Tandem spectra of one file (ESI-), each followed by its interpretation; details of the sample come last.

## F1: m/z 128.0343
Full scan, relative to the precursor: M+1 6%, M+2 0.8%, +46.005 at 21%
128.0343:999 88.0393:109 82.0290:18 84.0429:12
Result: Composition C5H6NO3-; not identified further. Eluted at 0.9 min. CE 40.
Assigned peaks: 82.0290 C4H4NO- loss of CH2O2; 128.0343 precursor

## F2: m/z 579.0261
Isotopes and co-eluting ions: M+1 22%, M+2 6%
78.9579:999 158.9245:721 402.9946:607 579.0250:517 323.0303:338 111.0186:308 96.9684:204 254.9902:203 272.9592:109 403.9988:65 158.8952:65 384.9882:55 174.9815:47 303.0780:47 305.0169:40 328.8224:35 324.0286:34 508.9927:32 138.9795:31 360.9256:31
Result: [M-H]-, C15H22N2O18P2, O=C(O)C1OC(OP(=O)(O)OP(=O)(O)OCC2OC(n3ccc(O)nc3=O)C(O)C2O)C(O)C(O)C1O, Uridine 5'-diphosphoglucuronic acid [level 2] Isomers are not excluded. (Nucleosides, nucleotides, and analogues > Pyrimidine nucleotides). Eluted at 0.9 min. CE 40.
Assigned peaks: 78.9579 O3P-; 96.9684 H2O4P-; 111.0186 C4H3N2O2-; 138.9795 C2H4O5P-; 254.9902 C6H8O9P-; 272.9592 C4H3NO13-•; 323.0303 C14H12O7P-; 402.9946 C14H13O10P2-; 579.0250 precursor

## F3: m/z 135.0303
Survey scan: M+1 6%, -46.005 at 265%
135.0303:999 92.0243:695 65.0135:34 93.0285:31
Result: Composition C5H3N4O-; not identified further. Likely class: Imidazopyrimidines. Eluted at 0.8 min. CE 40.
Assigned peaks: 65.0135 C3HN2- loss of C2H2N2O; 92.0243 C4H2N3- loss of HNCO; 135.0303 precursor

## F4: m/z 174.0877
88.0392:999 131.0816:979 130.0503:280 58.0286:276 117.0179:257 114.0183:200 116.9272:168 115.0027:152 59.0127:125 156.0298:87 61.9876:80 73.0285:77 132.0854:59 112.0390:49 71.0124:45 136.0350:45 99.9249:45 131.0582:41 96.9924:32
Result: Ion C6H12N3O3-, likely [M-H]- of C6H13N3O3; structure open. Likely class: Carboxylic acids and derivatives. Eluted at 0.8 min. CE 40.
Assigned peaks: 58.0286 C2H4NO-; 59.0127 C2H3O2-; 73.0285 C3H5O2-; 88.0392 C3H6NO2- loss of C3H6N2O; 112.0390 C5H6NO2- loss of CH6N2O; 114.0183 C4H4NO3- loss of C2H8N2; 130.0503 C5H8NO3- loss of CH4N2; 131.0816 C5H11N2O2- loss of HNCO
Candidates for C6H13N3O3 [M-H]-, with the chance of each: Citrulline, NC(=O)NCCCC(N)C(=O)O 0.30; other 0.70

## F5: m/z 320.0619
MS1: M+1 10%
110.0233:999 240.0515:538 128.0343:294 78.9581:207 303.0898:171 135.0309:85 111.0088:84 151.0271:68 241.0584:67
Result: Ion C11H14NO10-, likely [M-H]- of C11H15NO10; structure open. Likely class: Carboxylic acids and derivatives. Eluted at 0.8 min. CE 40.
Assigned peaks: 110.0233 C5H4NO2-; 111.0088 C5H3O3-; 128.0343 C5H6NO3-
Candidates for C11H15NO10 [M-H]-, with the chance of each: O=C(O)CCC(NC(=O)CC(O)(CC(=O)O)C(=O)O)C(=O)O 0.47; O=C(O)CCC(NC(=O)C(O)(CC(=O)O)CC(=O)O)C(=O)O 0.30; other 0.23

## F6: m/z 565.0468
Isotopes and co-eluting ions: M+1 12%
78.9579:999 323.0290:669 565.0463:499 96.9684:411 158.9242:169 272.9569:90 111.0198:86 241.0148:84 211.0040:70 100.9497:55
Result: [M-H]-, C15H24N2O17P2, O=c1ccn(C2OC(COP(=O)(O)OP(=O)(O)OC3OC(CO)C(O)C(O)C3O)C(O)C2O)c(=O)[nH]1, Uridine diphosphate glucose [level 2] Isomers are not excluded. Belongs to Pyrimidine nucleotides. Eluted at 0.9 min. CE 40.
Assigned peaks: 78.9579 O3P-; 96.9684 H2O4P-; 111.0198 C4H3N2O2-; 565.0463 precursor

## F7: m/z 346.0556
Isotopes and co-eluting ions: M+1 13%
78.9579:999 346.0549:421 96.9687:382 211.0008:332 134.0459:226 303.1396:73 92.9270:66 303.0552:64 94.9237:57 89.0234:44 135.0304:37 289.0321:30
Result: Composition C10H13N5O7P-; not identified further. Likely class: Purine nucleotides. Eluted at 0.8 min. CE 40.
Assigned peaks: 78.9579 O3P-; 89.0234 C3H5O3-; 96.9687 H2O4P-; 346.0549 precursor

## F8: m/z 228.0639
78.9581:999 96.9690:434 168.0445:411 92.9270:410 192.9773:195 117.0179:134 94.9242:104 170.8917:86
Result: Composition C6H15NO6P-; not identified further. Likely class: Organic phosphoric acids and derivatives. Eluted at 0.8 min. CE 40.
Assigned peaks: 78.9581 O3P-; 96.9690 H2O4P-

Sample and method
Species: Homo sapiens
Instrument: Thermo Q Exactive HF-X Orbitrap
Sample metadata: strain: SNU-668 Erastin-resistant; genotype: non-targeting control shRNA; material: gastric cancer cells; method: negative ion mode; sample source: NC3; treatment: Control
Study: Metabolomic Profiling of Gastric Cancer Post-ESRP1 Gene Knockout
